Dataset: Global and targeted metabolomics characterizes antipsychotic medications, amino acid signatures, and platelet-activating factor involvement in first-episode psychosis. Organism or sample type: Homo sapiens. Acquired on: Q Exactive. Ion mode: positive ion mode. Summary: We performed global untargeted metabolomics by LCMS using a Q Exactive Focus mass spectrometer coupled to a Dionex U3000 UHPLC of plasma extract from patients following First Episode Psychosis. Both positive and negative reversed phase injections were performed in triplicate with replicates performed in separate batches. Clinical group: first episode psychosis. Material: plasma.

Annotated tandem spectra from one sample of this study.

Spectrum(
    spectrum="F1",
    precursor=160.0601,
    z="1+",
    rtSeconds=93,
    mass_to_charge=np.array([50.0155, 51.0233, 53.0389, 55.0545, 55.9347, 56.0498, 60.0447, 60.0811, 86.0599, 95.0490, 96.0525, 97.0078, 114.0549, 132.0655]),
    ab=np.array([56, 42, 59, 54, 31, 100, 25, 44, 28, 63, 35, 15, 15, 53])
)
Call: Ion formula C6H10NO4+; adduct and structure open.
Structure candidates, most likely first: 0.06 2-(2-oxomorpholin-4-yl)acetic acid, O=C(O)CN1CCOC(=O)C1 as [M+H]+; 0.05 N-(2-hydroxyethyl)iminodiacetic acid, O=C(O)CN(CCO)CC(=O)O as [M+H-H2O]+; 0.89 none of these

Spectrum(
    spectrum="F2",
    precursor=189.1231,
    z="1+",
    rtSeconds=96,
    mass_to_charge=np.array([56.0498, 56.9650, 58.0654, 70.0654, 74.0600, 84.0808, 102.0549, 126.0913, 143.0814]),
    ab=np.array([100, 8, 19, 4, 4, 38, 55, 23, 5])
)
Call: Fragment formulas: 126.0913 C7H12NO+, 102.0549 C4H8NO2+, 84.0808 C5H10N+, 56.0498 C3H6N+. Ion C8H17N2O3+, likely [M+H]+ of C8H16N2O3; structure open.

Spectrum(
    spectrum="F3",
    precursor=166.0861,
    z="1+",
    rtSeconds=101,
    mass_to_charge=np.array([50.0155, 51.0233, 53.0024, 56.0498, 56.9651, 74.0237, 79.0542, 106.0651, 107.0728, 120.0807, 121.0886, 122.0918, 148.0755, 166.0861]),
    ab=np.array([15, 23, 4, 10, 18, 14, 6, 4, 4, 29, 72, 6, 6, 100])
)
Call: Ion C9H12NO2+, likely [M+H]+ of C9H11NO2; structure open. Likely class: Pyridines and derivatives.

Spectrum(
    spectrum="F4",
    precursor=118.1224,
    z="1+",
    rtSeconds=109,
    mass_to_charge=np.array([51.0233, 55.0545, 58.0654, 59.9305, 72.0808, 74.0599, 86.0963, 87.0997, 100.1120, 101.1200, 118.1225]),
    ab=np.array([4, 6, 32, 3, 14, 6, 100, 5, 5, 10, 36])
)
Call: Ion formula C6H16NO+; adduct and structure open.
Structure candidates for C6H15NO [M+H]+, most likely first: 0.10 N,N-diethylethanamine oxide, CC[N+]([O-])(CC)CC; 0.90 none of these

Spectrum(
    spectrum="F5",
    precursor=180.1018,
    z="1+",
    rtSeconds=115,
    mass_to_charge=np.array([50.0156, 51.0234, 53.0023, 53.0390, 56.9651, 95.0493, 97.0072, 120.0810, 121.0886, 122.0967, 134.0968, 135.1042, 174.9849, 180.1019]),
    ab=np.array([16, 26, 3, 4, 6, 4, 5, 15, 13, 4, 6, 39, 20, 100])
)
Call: Assigned ions: 134.0968 C9H12N+, 120.0810 C8H10N+, 51.0234 C4H3+. Ion formula C10H14NO2+; adduct and structure open.
Structure candidates for C10H14NO2 [M]+, most likely first: 0.39 2-(2,4,6-trimethylpyridin-1-ium-1-yl)acetic acid, Cc1cc(C)[n+](CC(=O)O)c(C)c1; 0.61 none of these

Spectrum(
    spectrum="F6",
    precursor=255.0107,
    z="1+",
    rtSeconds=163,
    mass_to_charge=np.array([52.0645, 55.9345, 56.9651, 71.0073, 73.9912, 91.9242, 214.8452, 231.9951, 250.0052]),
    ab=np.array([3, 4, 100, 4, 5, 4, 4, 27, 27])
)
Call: No confident match or formula.

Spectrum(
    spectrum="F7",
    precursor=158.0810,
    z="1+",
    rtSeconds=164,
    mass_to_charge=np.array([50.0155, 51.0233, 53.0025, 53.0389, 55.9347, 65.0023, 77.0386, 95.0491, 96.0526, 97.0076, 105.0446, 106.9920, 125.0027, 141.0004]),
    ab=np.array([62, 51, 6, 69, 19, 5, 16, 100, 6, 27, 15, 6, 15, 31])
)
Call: Ion formula C7H12NO3+; adduct and structure open.

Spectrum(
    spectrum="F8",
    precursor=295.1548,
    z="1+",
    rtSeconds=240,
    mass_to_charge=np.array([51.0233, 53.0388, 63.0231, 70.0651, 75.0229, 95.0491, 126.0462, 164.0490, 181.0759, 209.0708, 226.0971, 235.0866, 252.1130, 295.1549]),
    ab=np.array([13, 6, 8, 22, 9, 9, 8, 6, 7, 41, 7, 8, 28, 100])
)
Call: Ion C17H19N4O+, likely [M+H]+ of C17H18N4O; structure open. Likely class: Benzodiazepines.
Structure candidates for C17H18N4O [M+H]+, most likely first: 0.15 6-piperazin-1-yl-11H-benzo[b][1,4]benzodiazepin-3-ol, Oc1ccc2c(c1)N=C(N1CCNCC1)c1ccccc1N2; 0.07 O=C1CC=CC2=C1C(N1CCNCC1)=Nc1ccccc1N2; 0.03 6-piperazin-1-yl-11H-benzo[b][1,4]benzodiazepin-2-ol, Oc1ccc2c(c1)Nc1ccccc1C(N1CCNCC1)=N2 (in silico); 0.75 none of these

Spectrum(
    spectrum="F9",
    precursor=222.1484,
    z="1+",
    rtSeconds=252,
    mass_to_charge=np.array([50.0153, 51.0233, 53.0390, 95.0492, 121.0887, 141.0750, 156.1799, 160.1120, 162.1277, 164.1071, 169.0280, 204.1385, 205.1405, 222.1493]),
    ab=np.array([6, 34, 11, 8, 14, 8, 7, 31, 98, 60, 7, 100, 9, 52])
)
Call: Peaks explained: 204.1385 C13H18NO+, 164.1071 C10H14NO+, 162.1277 C11H16N+, 51.0233 C4H3+. Ion formula C13H20NO2+; adduct and structure open.

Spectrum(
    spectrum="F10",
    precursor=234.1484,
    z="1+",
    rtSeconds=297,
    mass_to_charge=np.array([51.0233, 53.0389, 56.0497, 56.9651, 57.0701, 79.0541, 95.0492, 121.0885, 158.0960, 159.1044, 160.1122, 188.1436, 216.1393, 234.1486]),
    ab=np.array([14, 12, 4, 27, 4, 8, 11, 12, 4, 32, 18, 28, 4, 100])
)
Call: Ion formula C14H20NO2+; adduct and structure open.

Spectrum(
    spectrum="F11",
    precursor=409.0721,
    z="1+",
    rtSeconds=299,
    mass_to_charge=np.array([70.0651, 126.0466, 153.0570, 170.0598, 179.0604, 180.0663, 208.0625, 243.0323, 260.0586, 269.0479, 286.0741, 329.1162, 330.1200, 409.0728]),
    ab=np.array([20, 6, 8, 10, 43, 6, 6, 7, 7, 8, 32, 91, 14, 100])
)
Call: Main product ions: 329.1162 C17H18ClN4O+, 286.0741 C15H13ClN3O+, 70.0651 C4H8N+. Ion C17H18ClN4O4S+, likely [M+H]+ of C17H17ClN4O4S; structure open. Likely class: Benzodiazepines.
Structure candidates for C17H17ClN4O4S [M+H]+, most likely first: 0.31 O=S(=O)(O)Oc1cc2c(cc1Cl)N=C(N1CCNCC1)c1ccccc1N2; 0.12 O=S(=O)(O)Oc1c(Cl)ccc2c1N=C(N1CCNCC1)c1ccccc1N2; 0.03 O=S(=O)(O)Oc1ccc2c(c1)N=C(N1CCNCC1)c1cc(Cl)ccc1N2 (in silico); 0.54 none of these

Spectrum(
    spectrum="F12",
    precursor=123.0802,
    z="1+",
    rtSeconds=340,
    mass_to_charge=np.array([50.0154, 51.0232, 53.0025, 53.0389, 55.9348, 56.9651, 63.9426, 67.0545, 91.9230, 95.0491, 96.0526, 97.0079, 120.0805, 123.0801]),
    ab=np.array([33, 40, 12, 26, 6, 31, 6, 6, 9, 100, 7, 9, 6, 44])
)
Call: Ion C8H11O+, likely [M+H]+ of C8H10O; structure open.
Structure candidates for C8H10O [M+H]+, most likely first: 0.22 Ethyl phenyl ether, CCOc1ccccc1; 0.09 4-Ethylphenol, CCc1ccc(O)cc1; 0.07 2-Ethylphenol, CCc1ccccc1O; 0.62 none of these

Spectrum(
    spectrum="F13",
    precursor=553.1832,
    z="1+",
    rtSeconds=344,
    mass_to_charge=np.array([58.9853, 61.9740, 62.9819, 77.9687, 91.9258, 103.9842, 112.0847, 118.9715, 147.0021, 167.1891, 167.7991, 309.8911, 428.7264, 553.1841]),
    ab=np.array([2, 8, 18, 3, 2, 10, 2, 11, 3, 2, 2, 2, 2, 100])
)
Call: No confident match or formula.

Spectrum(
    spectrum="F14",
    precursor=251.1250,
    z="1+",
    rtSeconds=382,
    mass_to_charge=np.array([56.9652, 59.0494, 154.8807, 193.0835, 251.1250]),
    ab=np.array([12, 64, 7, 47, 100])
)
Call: Ion formula C12H20NaO4+; adduct and structure open.

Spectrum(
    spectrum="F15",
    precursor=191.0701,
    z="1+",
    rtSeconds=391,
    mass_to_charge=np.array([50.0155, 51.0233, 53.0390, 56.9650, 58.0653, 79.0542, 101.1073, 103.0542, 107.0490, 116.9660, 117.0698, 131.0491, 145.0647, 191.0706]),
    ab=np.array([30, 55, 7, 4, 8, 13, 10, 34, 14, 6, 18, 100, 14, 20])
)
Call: Assigned ions: 131.0491 C9H7O+, 117.0698 C9H9+, 103.0542 C8H7+, 51.0233 C4H3+. Ion formula C11H11O3+; adduct and structure open.

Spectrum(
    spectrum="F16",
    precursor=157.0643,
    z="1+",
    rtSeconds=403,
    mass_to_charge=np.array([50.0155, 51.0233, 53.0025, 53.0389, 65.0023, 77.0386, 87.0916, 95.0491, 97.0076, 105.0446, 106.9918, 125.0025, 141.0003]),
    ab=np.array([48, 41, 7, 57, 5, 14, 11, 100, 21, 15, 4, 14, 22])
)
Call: Assigned ions: 77.0386 C6H5+, 53.0389 C4H5+, 53.0025 C3HO+, 51.0233 C4H3+. Precursor ion composition C11H9O+; no structure assigned.

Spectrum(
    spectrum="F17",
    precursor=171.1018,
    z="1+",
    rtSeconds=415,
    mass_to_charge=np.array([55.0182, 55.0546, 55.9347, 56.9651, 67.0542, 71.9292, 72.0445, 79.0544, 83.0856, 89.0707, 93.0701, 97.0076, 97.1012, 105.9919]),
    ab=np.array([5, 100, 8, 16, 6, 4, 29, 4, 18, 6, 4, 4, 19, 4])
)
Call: Ion formula C9H15O3+; adduct and structure open.

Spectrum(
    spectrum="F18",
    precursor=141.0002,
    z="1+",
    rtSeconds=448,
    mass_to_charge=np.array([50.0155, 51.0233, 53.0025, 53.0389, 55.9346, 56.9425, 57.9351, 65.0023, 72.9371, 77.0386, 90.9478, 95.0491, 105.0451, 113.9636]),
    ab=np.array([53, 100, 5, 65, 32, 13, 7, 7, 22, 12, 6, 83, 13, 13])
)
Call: Ion formula C6H5O2S+; adduct and structure open. Likely class: Benzene and substituted derivatives. May be an in-source fragment.

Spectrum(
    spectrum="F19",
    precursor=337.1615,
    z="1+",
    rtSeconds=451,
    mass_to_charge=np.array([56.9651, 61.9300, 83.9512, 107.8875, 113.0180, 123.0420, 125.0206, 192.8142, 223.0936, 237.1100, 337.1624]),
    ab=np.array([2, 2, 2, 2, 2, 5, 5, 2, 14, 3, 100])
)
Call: Ion C16H26NaO6+, likely [M+Na]+ of C16H26O6; structure open.

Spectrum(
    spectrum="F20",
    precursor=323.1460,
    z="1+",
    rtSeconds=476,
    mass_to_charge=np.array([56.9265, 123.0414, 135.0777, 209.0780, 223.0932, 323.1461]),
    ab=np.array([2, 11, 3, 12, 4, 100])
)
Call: Ion formula C15H24NaO6+; adduct and structure open.
Structure candidates for C15H24O6 [M+Na]+, most likely first: 0.22 CC1(C)COC(=O)C(C)(C)COC(=O)C(C)(C)COC1=O; 0.78 none of these

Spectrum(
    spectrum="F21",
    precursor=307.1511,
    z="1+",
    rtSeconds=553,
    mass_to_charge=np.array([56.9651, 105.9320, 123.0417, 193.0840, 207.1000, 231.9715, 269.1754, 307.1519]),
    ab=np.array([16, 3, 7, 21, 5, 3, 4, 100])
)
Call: Fragments: 193.0840 C9H14NaO3+, 123.0417 C5H8NaO2+. Ion C15H24NaO5+, likely [M+Na]+ of C15H24O5; structure open.

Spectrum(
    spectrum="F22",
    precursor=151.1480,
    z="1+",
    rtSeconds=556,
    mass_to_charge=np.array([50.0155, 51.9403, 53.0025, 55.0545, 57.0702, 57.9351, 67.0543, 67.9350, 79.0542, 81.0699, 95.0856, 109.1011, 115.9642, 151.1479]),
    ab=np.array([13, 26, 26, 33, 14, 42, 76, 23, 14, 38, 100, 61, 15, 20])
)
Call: Assigned ions: 109.1011 C8H13+, 95.0856 C7H11+, 81.0699 C6H9+, 79.0542 C6H7+, 67.0543 C5H7+, 55.0545 C4H7+. Ion formula C11H19+; adduct and structure open.

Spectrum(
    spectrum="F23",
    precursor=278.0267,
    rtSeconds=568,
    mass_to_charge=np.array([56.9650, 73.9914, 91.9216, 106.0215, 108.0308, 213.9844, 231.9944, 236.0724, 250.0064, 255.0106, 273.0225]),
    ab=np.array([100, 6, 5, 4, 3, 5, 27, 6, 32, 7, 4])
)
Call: No confident match or formula.

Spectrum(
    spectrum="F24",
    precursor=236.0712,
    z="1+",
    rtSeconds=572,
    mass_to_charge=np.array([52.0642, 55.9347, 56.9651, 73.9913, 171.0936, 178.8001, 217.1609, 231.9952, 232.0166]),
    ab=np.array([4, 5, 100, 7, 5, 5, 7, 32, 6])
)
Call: Unknown.

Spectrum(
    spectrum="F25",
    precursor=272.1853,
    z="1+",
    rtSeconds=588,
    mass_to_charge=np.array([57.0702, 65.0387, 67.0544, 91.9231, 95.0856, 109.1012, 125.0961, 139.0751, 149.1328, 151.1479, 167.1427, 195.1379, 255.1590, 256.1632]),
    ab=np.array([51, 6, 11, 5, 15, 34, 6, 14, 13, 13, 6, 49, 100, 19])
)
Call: Ion formula C14H26NO4+; adduct and structure open.

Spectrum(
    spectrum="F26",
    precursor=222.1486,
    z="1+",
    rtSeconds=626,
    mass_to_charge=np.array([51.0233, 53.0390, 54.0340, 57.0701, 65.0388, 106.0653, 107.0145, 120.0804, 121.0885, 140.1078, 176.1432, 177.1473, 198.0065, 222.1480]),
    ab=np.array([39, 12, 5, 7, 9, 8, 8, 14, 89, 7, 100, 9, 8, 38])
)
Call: Fragment formulas: 176.1432 C12H18N+, 120.0804 C8H10N+, 106.0653 C7H8N+, 65.0388 C5H5+, 53.0390 C4H5+, 51.0233 C4H3+. Ion formula C13H20NO2+; adduct and structure open. Likely class: Carboxylic acids and derivatives.

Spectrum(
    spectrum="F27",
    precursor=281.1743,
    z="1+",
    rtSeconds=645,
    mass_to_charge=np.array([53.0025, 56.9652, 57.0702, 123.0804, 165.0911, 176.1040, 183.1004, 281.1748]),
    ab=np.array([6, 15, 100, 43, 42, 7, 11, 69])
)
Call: Fragments: 123.0804 C8H11O+, 57.0702 C4H9+. Ion formula C16H25O4+; adduct and structure open.

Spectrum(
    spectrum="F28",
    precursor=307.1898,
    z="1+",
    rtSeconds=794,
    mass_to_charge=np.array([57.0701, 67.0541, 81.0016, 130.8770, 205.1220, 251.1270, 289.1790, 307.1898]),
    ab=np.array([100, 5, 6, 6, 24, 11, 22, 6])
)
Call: Peaks explained: 289.1790 C18H25O3+, 251.1270 C14H19O4+, 205.1220 C13H17O2+, 57.0701 C4H9+. Ion C18H27O4+, likely [M+H]+ of C18H26O4; structure open.
Structure candidates for C18H26O4 [M+H]+, most likely first: 0.44 4-(3,5-ditert-butyl-4-hydroxyphenyl)-4-oxobutanoic acid, CC(C)(C)c1cc(C(=O)CCC(=O)O)cc(C(C)(C)C)c1O; 0.56 none of these

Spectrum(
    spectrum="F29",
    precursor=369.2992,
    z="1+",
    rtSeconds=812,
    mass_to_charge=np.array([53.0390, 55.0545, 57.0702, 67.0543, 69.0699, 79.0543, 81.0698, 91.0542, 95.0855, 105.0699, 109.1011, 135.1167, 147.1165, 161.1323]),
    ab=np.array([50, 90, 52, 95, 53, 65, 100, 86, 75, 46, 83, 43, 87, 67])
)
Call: Ion formula C22H41O4+; adduct and structure open.

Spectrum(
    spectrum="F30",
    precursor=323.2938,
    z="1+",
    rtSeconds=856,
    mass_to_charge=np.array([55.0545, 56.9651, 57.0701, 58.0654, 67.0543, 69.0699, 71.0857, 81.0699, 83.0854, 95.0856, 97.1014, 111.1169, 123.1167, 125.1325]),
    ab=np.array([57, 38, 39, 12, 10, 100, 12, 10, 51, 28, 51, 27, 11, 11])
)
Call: Ion formula C21H39O2+; adduct and structure open.

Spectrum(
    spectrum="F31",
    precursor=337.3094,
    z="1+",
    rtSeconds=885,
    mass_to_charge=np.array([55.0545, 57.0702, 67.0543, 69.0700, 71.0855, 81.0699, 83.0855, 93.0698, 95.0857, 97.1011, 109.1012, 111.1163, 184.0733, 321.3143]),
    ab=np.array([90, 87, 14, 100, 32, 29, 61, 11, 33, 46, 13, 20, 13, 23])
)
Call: Ion formula C22H41O2+; adduct and structure open.
